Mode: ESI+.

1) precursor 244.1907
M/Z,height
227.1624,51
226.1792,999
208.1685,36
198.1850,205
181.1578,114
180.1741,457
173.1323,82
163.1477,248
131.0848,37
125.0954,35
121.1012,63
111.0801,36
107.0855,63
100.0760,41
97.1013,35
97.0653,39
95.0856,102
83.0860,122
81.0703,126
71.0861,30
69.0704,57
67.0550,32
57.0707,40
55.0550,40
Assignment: C13H26NO3+; most likely C13H25NO3 as [M+H]+. No structure assigned. Class: Fatty Acyls. Observed at 44.6 min.
Candidates for C13H25NO3 [M+H]+, with the chance of each: 21% 13-amino-13-oxotridecanoic acid, NC(=O)CCCCCCCCCCCC(=O)O (in silico); 79% not listed

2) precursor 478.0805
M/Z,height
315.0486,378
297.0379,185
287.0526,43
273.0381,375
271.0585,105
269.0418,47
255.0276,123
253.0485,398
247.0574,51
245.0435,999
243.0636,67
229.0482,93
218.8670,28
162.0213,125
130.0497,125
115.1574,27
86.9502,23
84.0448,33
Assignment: Composition C21H20NO10S+; not identified further. Class: Carboxylic acids and derivatives. Observed at 44.6 min.

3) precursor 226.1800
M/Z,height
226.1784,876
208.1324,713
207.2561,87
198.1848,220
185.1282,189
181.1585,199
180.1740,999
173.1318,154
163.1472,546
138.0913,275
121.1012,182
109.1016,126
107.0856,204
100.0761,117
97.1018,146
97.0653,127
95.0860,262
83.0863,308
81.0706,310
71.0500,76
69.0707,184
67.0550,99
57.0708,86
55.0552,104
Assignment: Composition C13H24NO2+; not identified further. Observed at 44.6 min.

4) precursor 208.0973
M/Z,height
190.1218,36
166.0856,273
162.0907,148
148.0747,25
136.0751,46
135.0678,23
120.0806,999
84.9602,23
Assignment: Level 2: N-acetylphenylalanine | C11H13NO3 | [M+H]+ | CC(=O)NC(Cc1ccccc1)C(=O)O. (Organic acids and derivatives > Carboxylic acids and derivatives). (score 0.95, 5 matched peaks). Observed at 44.6 min.

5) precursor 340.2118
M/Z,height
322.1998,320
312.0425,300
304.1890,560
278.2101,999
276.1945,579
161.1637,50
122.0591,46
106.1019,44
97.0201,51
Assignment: Composition C18H30NO5+; not identified further. Observed at 44.6 min.

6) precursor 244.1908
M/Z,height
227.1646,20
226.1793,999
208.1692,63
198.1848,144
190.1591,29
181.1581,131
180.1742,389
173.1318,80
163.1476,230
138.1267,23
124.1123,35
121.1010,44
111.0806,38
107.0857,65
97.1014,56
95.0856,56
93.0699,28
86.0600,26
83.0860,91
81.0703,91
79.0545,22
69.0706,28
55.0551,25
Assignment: C13H26NO3+; most likely C13H25NO3 as [M+H]+. No structure assigned. Class: Fatty Acyls. Observed at 44.6 min.
Candidates for C13H25NO3 [M+H]+, with the chance of each: 21% 13-amino-13-oxotridecanoic acid, NC(=O)CCCCCCCCCCCC(=O)O (in silico); 79% not listed

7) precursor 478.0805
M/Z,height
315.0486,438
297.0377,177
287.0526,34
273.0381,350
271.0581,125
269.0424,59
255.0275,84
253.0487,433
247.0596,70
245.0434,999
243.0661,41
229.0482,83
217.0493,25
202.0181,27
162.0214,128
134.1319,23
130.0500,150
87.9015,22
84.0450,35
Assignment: Composition C21H20NO10S+; not identified further. Class: Carboxylic acids and derivatives. Observed at 44.6 min.

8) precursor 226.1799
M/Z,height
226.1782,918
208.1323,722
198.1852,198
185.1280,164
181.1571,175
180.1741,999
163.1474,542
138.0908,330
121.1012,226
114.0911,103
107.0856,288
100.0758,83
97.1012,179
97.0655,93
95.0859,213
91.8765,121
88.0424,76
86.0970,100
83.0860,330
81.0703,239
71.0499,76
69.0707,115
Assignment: Composition C13H24NO2+; not identified further. Observed at 44.6 min.

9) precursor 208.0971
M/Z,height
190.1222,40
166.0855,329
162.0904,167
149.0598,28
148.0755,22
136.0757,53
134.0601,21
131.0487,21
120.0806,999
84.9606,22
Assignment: [M+H]+, C11H13NO3, CC(=O)NC(Cc1ccccc1)C(=O)O, N-acetylphenylalanine [level 2] Regioisomers cannot be ruled out by MS2. Compound class: Organic acids and derivatives / Carboxylic acids and derivatives. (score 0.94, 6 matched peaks). Observed at 44.6 min.

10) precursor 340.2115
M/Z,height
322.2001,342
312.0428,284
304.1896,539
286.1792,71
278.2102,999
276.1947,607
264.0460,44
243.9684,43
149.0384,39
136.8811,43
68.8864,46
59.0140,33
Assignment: Composition C18H30NO5+; not identified further. Observed at 44.6 min.

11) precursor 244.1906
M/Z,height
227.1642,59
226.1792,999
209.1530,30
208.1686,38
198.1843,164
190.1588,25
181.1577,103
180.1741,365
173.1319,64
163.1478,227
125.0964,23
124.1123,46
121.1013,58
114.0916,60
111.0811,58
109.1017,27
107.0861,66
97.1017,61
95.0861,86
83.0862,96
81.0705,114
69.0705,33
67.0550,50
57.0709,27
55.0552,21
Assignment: C13H26NO3+; most likely C13H25NO3 as [M+H]+. No structure assigned. Class: Fatty Acyls. Observed at 44.6 min.
Candidates for C13H25NO3 [M+H]+, with the chance of each: 21% 13-amino-13-oxotridecanoic acid, NC(=O)CCCCCCCCCCCC(=O)O (in silico); 79% not listed

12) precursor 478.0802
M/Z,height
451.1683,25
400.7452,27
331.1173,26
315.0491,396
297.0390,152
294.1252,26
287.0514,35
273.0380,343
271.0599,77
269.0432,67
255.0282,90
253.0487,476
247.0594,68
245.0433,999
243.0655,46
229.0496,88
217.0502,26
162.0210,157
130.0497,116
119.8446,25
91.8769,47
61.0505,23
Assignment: Composition C21H20NO10S+; not identified further. Class: Carboxylic acids and derivatives. Observed at 44.6 min.

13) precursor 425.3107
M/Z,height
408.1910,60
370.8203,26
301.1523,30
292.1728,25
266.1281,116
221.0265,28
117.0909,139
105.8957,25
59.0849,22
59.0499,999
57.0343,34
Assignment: PPG (7), CC(O)COC(C)COC(C)COC(C)COC(C)COC(C)COC(C)CO; C21H44O8, [M+H]+. No standard was run. Class: Organooxygen compounds. Observed at 44.7 min.
Candidates for C21H44O8 [M+H]+, with the chance of each: 94% PPG (7), CC(O)COC(C)COC(C)COC(C)COC(C)COC(C)COC(C)CO; 6% not listed

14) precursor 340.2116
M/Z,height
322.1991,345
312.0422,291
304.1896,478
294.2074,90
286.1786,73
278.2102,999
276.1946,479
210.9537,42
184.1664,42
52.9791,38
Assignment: C18H30NO5+; most likely C18H29NO5 as [M+H]+. No structure assigned. Observed at 44.7 min.

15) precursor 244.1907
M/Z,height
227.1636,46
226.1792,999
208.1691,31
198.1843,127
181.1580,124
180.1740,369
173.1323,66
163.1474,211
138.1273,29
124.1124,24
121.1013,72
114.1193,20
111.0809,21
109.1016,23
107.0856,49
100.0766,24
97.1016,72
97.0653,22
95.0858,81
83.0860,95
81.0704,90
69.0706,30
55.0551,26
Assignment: C13H26NO3+; most likely C13H25NO3 as [M+H]+. No structure assigned. Class: Fatty Acyls. Observed at 44.7 min.
Candidates for C13H25NO3 [M+H]+, with the chance of each: 21% 13-amino-13-oxotridecanoic acid, NC(=O)CCCCCCCCCCCC(=O)O (in silico); 79% not listed

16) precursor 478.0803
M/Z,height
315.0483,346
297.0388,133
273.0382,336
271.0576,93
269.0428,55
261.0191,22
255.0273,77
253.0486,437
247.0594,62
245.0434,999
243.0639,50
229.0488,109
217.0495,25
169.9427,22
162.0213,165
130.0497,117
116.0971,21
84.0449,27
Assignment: Composition C21H20NO10S+; not identified further. Class: Carboxylic acids and derivatives. Observed at 44.7 min.

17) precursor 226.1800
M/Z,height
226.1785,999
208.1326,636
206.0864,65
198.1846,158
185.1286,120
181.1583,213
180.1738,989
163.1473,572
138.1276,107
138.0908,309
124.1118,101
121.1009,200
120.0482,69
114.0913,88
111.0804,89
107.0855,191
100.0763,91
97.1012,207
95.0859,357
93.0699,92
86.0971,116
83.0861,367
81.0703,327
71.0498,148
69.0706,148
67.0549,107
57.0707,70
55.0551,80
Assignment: Composition C13H24NO2+; not identified further. Observed at 44.7 min.

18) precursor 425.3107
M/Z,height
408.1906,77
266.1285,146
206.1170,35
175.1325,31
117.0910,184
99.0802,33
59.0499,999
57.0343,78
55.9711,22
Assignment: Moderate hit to PPG (7), CC(COC(C)COC(C)COC(C)CO)OCC(C)OCC(C)OCC(C)O; C21H44O8 as [M+H]+. The formula is firmer than the structure. Compound class: Organic oxygen compounds / Organooxygen compounds. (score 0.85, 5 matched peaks). Observed at 44.7 min.

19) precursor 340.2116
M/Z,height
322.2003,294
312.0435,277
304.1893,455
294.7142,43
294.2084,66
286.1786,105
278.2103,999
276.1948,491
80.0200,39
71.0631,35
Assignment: C18H30NO5+; most likely C18H29NO5 as [M+H]+. No structure assigned. Observed at 44.7 min.

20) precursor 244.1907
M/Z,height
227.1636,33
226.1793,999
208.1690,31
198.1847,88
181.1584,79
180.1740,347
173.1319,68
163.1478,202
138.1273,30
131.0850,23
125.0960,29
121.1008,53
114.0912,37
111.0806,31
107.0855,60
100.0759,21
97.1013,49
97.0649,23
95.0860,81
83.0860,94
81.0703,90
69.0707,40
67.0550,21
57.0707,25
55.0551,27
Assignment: C13H26NO3+; most likely C13H25NO3 as [M+H]+. No structure assigned. Class: Fatty Acyls. Observed at 44.7 min.
Candidates for C13H25NO3 [M+H]+, with the chance of each: 21% 13-amino-13-oxotridecanoic acid, NC(=O)CCCCCCCCCCCC(=O)O (in silico); 79% not listed

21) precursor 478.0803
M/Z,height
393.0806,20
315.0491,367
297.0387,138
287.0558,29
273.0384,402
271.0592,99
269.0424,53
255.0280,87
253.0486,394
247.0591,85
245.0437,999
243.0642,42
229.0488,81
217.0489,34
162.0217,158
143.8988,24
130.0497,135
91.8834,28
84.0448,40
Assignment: Composition C21H20NO10S+; not identified further. Class: Carboxylic acids and derivatives. Observed at 44.7 min.

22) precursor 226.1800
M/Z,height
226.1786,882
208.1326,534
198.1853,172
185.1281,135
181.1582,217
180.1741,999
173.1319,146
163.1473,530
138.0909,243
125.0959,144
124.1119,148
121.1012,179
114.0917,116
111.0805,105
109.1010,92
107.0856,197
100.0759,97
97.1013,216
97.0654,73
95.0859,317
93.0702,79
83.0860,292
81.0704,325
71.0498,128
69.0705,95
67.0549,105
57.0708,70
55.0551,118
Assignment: Composition C13H24NO2+; not identified further. Observed at 44.7 min.

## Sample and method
Organism: Streptomyces coelicolor
Acquired on: Diones UltiMate 3000
Preparation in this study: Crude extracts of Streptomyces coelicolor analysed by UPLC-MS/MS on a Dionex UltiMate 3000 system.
Dataset: Streptomyces data August 2019
